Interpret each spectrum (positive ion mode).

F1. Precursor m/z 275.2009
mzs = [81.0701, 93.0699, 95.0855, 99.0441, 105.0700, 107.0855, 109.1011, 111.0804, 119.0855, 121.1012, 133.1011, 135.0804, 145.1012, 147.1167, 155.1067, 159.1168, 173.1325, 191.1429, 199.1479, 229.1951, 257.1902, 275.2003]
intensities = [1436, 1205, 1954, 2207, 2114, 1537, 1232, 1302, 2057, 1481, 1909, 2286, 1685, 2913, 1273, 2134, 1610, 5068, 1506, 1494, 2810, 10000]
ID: The ion is C18H27O2+. Observed at 633 s.
Peak formulas, by exact mass: 81.0701 = C6H9+; 93.0699 = C7H9+; 95.0855 = C7H11+; 99.0441 = C5H7O2+; 105.0700 = C8H9+; 107.0855 = C8H11+; 109.1011 = C8H13+; 111.0804 = C7H11O+; 119.0855 = C9H11+; 133.1011 = C10H13+; 135.0804 = C9H11O+; 145.1012 = C11H13+; 147.1167 = C11H15+; 155.1067 = C9H15O2+; 159.1168 = C12H15+; 173.1325 = C13H17+; 191.1429 = C13H19O+ loss of C5H8O; 199.1479 = C15H19+ loss of C3H8O2; 229.1951 = C17H25+ loss of CH2O2; 257.1902 = C18H25O+ loss of H2O; 275.2003 = precursor

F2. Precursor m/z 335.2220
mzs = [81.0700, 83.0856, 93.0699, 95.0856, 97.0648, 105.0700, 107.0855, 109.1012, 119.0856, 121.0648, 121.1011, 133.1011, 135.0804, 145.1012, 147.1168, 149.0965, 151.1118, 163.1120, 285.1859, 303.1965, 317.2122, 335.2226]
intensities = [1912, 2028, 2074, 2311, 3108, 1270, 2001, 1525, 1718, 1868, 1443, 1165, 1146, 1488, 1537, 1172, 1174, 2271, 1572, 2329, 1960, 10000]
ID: Ion C20H31O4+, likely [M+H]+ of C20H30O4; structure open. Observed at 634 s.
Peak formulas, by exact mass: 81.0700 = C6H9+; 83.0856 = C6H11+; 93.0699 = C7H9+; 95.0856 = C7H11+; 97.0648 = C6H9O+; 105.0700 = C8H9+; 107.0855 = C8H11+; 109.1012 = C8H13+; 119.0856 = C9H11+; 121.0648 = C8H9O+; 133.1011 = C10H13+; 135.0804 = C9H11O+; 145.1012 = C11H13+; 147.1168 = C11H15+; 149.0965 = C10H13O+; 151.1118 = C10H15O+; 163.1120 = C11H15O+; 303.1965 = C19H27O3+ loss of CH4O; 317.2122 = C20H29O3+ loss of H2O; 335.2226 = precursor

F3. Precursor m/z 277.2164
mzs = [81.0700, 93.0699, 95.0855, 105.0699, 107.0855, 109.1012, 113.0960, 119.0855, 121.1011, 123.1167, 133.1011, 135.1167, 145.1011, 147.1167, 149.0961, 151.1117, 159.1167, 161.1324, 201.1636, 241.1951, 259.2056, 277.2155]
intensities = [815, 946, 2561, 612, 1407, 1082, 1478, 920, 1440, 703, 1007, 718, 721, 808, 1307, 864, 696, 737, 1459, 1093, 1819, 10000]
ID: The ion is C18H29O2+. Observed at 636 s.
Peak formulas, by exact mass: 81.0700 = C6H9+; 93.0699 = C7H9+; 95.0855 = C7H11+; 105.0699 = C8H9+; 107.0855 = C8H11+; 109.1012 = C8H13+; 113.0960 = C7H13O+; 119.0855 = C9H11+; 123.1167 = C9H15+; 133.1011 = C10H13+; 135.1167 = C10H15+; 145.1011 = C11H13+; 147.1167 = C11H15+; 149.0961 = C10H13O+; 151.1117 = C10H15O+; 159.1167 = C12H15+; 161.1324 = C12H17+; 201.1636 = C15H21+ loss of C3H8O2; 241.1951 = C18H25+ loss of 2 H2O; 259.2056 = C18H27O+ loss of H2O; 277.2155 = precursor

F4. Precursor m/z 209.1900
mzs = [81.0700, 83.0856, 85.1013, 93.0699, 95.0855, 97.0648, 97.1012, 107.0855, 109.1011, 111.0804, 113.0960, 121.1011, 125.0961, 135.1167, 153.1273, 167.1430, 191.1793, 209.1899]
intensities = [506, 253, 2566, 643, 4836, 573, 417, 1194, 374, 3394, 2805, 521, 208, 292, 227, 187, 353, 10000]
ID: The ion is C14H25O+. Observed at 644 s.
Peak formulas, by exact mass: 81.0700 = C6H9+; 83.0856 = C6H11+; 85.1013 = C6H13+; 93.0699 = C7H9+; 95.0855 = C7H11+; 97.0648 = C6H9O+; 97.1012 = C7H13+; 107.0855 = C8H11+; 109.1011 = C8H13+; 111.0804 = C7H11O+ loss of C7H14; 113.0960 = C7H13O+ loss of C7H12; 125.0961 = C8H13O+ loss of C6H12; 135.1167 = C10H15+ loss of C4H10O; 153.1273 = C10H17O+ loss of C4H8; 191.1793 = C14H23+ loss of H2O; 209.1899 = precursor

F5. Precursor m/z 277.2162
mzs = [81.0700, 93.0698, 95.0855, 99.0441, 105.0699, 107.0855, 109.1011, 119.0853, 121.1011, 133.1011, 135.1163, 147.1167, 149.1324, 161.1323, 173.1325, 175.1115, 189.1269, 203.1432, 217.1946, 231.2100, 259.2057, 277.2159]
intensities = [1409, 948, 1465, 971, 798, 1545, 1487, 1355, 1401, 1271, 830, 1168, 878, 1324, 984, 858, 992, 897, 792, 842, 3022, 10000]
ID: The ion is C18H29O2+. Observed at 649 s.
Peak formulas, by exact mass: 81.0700 = C6H9+; 93.0698 = C7H9+; 95.0855 = C7H11+; 99.0441 = C5H7O2+; 105.0699 = C8H9+; 107.0855 = C8H11+; 109.1011 = C8H13+; 119.0853 = C9H11+; 133.1011 = C10H13+; 135.1163 = C10H15+; 147.1167 = C11H15+; 149.1324 = C11H17+; 161.1323 = C12H17+; 173.1325 = C13H17+; 175.1115 = C12H15O+; 189.1269 = C13H17O+ loss of C5H12O; 203.1432 = C14H19O+ loss of C4H10O; 217.1946 = C16H25+ loss of C2H4O2; 231.2100 = C17H27+ loss of CH2O2; 259.2057 = C18H27O+ loss of H2O; 277.2159 = precursor

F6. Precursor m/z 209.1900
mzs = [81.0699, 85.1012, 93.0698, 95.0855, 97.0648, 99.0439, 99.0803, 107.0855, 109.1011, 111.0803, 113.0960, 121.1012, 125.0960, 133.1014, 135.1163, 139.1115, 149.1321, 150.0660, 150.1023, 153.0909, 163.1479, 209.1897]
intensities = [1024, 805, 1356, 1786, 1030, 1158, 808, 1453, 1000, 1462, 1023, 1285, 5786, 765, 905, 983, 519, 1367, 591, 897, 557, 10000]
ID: The ion is C14H25O+. Observed at 650 s.
Peak formulas, by exact mass: 81.0699 = C6H9+; 85.1012 = C6H13+; 93.0698 = C7H9+; 95.0855 = C7H11+; 97.0648 = C6H9O+; 99.0803 = C6H11O+; 107.0855 = C8H11+; 109.1011 = C8H13+; 111.0803 = C7H11O+ loss of C7H14; 113.0960 = C7H13O+ loss of C7H12; 125.0960 = C8H13O+ loss of C6H12; 135.1163 = C10H15+ loss of C4H10O; 139.1115 = C9H15O+ loss of C5H10; 149.1321 = C11H17+ loss of C3H8O; 163.1479 = C12H19+ loss of C2H6O; 209.1897 = precursor

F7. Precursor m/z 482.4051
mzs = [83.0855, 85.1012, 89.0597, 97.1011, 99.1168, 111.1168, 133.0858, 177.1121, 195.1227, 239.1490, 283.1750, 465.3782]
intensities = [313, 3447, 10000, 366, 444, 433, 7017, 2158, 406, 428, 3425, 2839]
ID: Ion C25H56NO7+, likely [M+NH4]+ of C25H52O7; structure open. Class: Organooxygen compounds. Observed at 651 s.
Peak formulas, by exact mass: 85.1012 = C6H13+; 99.1168 = C7H15+; 111.1168 = C8H15+; 195.1227 = C8H19O5+; 239.1490 = C10H23O6+; 283.1750 = C12H27O7+; 465.3782 = C25H53O7+ loss of NH3
Structure candidates for C25H52O7 [M+NH4]+, most likely first: CCCCCCCCCCCCCOCCOCCOCCOCCOCCOCCO: 0.30; CC(C)CCCCCCCCCCOCCOCCOCCOCCOCCOCCO: 0.09; none of these: 0.61

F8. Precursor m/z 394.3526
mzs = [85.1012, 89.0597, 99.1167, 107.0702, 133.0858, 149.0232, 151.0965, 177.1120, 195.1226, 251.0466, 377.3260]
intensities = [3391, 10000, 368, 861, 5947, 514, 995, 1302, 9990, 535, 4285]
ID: Ion C21H48NO5+, likely [M+NH4]+ of C21H44O5; structure open. Class: Organooxygen compounds. Observed at 657 s.
Peak formulas, by exact mass: 85.1012 = C6H13+; 107.0702 = C4H11O3+; 151.0965 = C6H15O4+; 195.1226 = C8H19O5+; 377.3260 = C21H45O5+ loss of NH3
Structure candidates for C21H44O5 [M+NH4]+, most likely first: 2-[2-[2-(2-tridecoxyethoxy)ethoxy]ethoxy]ethanol, CCCCCCCCCCCCCOCCOCCOCCOCCO: 0.13; 2-[2-[2-(2-tridecan-7-yloxyethoxy)ethoxy]ethoxy]ethanol, CCCCCCC(CCCCCC)OCCOCCOCCOCCO: 0.06; CCCCCCCCCCCC(C)OCCOCCOCCOCCO (in silico): 0.04; none of these: 0.77

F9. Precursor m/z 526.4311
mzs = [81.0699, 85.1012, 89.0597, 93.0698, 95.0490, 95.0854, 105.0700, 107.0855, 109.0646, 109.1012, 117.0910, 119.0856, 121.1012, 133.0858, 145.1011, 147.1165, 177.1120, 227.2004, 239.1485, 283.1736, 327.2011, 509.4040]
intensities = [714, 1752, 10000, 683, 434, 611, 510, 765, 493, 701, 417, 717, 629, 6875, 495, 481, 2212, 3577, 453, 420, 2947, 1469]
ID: Ion C27H60NO8+, likely [M+NH4]+ of C27H56O8; structure open. Class: Organooxygen compounds. Observed at 658 s.
Peak formulas, by exact mass: 81.0699 = C6H9+; 85.1012 = C6H13+; 93.0698 = C7H9+; 95.0490 = C6H7O+; 95.0854 = C7H11+; 105.0700 = C8H9+; 107.0855 = C8H11+; 109.0646 = C7H9O+; 109.1012 = C8H13+; 117.0910 = C6H13O2+; 119.0856 = C9H11+; 145.1011 = C11H13+; 147.1165 = C11H15+; 227.2004 = C14H27O2+; 239.1485 = C10H23O6+; 327.2011 = C14H31O8+; 509.4040 = C27H57O8+ loss of NH3
Structure candidates for C27H56O8 [M+NH4]+, most likely first: CCCCCCCCCCCCCOCCOCCOCCOCCOCCOCCOCCO: 0.45; CC(C)CCCCCCCCCCOCCOCCOCCOCCOCCOCCOCCO: 0.06; none of these: 0.49

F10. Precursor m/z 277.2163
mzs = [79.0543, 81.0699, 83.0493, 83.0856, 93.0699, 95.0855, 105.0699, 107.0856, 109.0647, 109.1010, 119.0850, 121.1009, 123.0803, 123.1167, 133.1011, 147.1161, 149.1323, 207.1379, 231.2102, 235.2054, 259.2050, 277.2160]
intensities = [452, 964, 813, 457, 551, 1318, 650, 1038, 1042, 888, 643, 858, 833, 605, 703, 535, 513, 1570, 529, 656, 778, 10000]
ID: The ion is C18H29O2+. Observed at 660 s.
Peak formulas, by exact mass: 79.0543 = C6H7+; 81.0699 = C6H9+; 83.0493 = C5H7O+; 83.0856 = C6H11+; 93.0699 = C7H9+; 95.0855 = C7H11+; 105.0699 = C8H9+; 107.0856 = C8H11+; 109.0647 = C7H9O+; 109.1010 = C8H13+; 119.0850 = C9H11+; 123.0803 = C8H11O+; 123.1167 = C9H15+; 133.1011 = C10H13+; 147.1161 = C11H15+; 149.1323 = C11H17+; 207.1379 = C13H19O2+ loss of C5H10; 231.2102 = C17H27+ loss of CH2O2; 235.2054 = C16H27O+ loss of C2H2O; 259.2050 = C18H27O+ loss of H2O; 277.2160 = precursor

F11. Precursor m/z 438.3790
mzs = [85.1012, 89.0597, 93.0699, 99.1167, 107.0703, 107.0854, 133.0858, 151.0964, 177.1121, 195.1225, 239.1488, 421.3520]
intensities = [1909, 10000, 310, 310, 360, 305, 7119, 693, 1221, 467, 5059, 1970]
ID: Ion C23H52NO6+, likely [M+NH4]+ of C23H48O6; structure open. Class: Organooxygen compounds. Observed at 661 s.
Peak formulas, by exact mass: 85.1012 = C6H13+; 151.0964 = C6H15O4+; 195.1225 = C8H19O5+; 239.1488 = C10H23O6+; 421.3520 = C23H49O6+ loss of NH3
Structure candidates for C23H48O6 [M+NH4]+, most likely first: 2-[2-[2-[2-(2-tridecoxyethoxy)ethoxy]ethoxy]ethoxy]ethanol, CCCCCCCCCCCCCOCCOCCOCCOCCOCCO: 0.30; none of these: 0.70

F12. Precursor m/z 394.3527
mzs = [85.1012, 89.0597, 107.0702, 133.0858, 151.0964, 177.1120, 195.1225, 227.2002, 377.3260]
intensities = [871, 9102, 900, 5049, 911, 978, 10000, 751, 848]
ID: Ion C21H48NO5+, likely [M+NH4]+ of C21H44O5; structure open. Class: Organooxygen compounds. Observed at 663 s.
Peak formulas, by exact mass: 85.1012 = C6H13+; 107.0702 = C4H11O3+; 151.0964 = C6H15O4+; 195.1225 = C8H19O5+; 377.3260 = C21H45O5+ loss of NH3
Structure candidates for C21H44O5 [M+NH4]+, most likely first: 2-[2-[2-(2-tridecoxyethoxy)ethoxy]ethoxy]ethanol, CCCCCCCCCCCCCOCCOCCOCCOCCO: 0.13; 2-[2-[2-(2-tridecan-7-yloxyethoxy)ethoxy]ethoxy]ethanol, CCCCCCC(CCCCCC)OCCOCCOCCOCCO: 0.06; CCCCCCCCCCCC(C)OCCOCCOCCOCCO (in silico): 0.04; none of these: 0.77

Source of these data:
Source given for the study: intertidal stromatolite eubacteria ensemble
MS platform: Q Exactive
Preparation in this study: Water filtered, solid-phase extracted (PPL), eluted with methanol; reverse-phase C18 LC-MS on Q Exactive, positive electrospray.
Site: S4
Method: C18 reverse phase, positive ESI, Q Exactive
Setting: stromatolite barrage pool
Material: pool water (dissolved organic matter)
Data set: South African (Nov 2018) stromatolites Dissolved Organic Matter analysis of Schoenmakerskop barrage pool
